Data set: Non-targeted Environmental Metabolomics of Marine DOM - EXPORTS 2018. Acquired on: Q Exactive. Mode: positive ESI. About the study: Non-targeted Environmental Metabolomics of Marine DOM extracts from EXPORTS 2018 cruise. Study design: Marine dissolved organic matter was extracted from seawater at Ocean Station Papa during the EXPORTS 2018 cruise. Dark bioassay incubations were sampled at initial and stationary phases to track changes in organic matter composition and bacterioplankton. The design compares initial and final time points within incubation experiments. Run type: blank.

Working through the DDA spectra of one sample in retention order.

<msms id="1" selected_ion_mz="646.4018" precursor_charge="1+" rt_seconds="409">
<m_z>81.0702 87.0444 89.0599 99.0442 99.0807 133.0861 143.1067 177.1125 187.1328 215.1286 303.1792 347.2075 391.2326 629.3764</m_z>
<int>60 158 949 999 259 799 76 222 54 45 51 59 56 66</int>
<assignment>"C6H9+" "C4H7O2+" "C4H9O2+" "C5H7O2+" "C6H11O+" "C6H13O3+" "C8H15O2+" "C8H17O4+" "C10H19O3+" "C11H19O4+" "" "C17H31O7+" "" "C29H57O14+ loss of NH3"</assignment>
</msms>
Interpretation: Likely formula C29H56O14 ([M+NH4]+, ion C29H60NO14+). Likely class: Carboxylic acids and derivatives.
Possible structures for C29H56O14 [M+NH4]+ (probability): 21% C#CCOCCOCCOCCOCCOCCOCCOCCOCCOCCOCCOCCOCCOCCO; 79% none of these

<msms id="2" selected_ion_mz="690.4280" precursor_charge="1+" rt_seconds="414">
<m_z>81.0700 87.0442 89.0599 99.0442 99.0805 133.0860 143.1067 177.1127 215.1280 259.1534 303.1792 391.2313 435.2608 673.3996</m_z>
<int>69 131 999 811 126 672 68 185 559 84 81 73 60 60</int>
<assignment>"C6H9+" "C4H7O2+" "C4H9O2+" "C5H7O2+" "C6H11O+" "C6H13O3+" "C8H15O2+" "C8H17O4+" "C11H19O4+" "C13H23O5+" "" "" "" "C31H61O15+ loss of NH3"</assignment>
</msms>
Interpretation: Likely formula C31H60O15 ([M+NH4]+, ion C31H64NO15+).
Possible structures for C31H60O15 [M+NH4]+ (probability): 18% C#CCOCCOCCOCCOCCOCCOCCOCCOCCOCCOCCOCCOCCOCCOCCO; 6% C=CC(=O)OCCOCCOCCOCCOCCOCCOCCOCCOCCOCCOCCOCCOCCOCC; 76% none of these

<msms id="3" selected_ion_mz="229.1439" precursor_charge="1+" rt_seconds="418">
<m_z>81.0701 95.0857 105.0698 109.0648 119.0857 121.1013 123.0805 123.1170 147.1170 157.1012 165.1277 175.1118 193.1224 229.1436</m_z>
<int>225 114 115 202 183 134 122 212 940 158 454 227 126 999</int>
<assignment>"C6H9+" "C7H11+" "C8H9+" "C7H9O+" "C9H11+" "C9H13+" "" "C9H15+" "C11H15+ loss of CH6O4" "C12H13+ loss of H8O4" "C11H17O+ loss of CH2O2 + H2O" "C12H15O+ loss of 3 H2O" "C12H17O2+ loss of 2 H2O" "C12H21O4+ precursor"</assignment>
</msms>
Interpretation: Level 3: C12H20O4 | [M+H]+ | FA 12:2;O2 or isomer.

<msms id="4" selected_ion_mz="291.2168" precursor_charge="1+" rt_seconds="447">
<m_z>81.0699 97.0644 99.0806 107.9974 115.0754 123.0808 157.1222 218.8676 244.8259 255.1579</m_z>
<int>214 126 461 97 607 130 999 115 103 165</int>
<assignment>"C6H9+" "C6H9O+" "C6H11O+" "" "C6H11O2+" "" "C9H17O2+" "" "" ""</assignment>
</msms>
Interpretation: Likely formula C15H30O5 ([M+H]+, ion C15H31O5+).
Possible structures for C15H30O5 [M+H]+ (probability): 30% C=CCOCC(C)OCC(C)OCC(C)OCC(C)O; 24% C=CCOCC(CC)(CO)COCC(CC)(CO)CO; 46% none of these

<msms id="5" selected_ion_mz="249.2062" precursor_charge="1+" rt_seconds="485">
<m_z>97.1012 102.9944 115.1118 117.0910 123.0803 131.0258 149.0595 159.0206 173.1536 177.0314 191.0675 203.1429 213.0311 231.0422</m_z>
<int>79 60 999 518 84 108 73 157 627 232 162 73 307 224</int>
<assignment>"C7H13+" "" "C7H15O+" "C6H13O2+" "" "" "" "" "C10H21O2+ loss of C3H8O2" "" "" "" "" ""</assignment>
</msms>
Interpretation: Likely formula C13H28O4 ([M+H]+, ion C13H29O4+). Likely class: Organooxygen compounds.
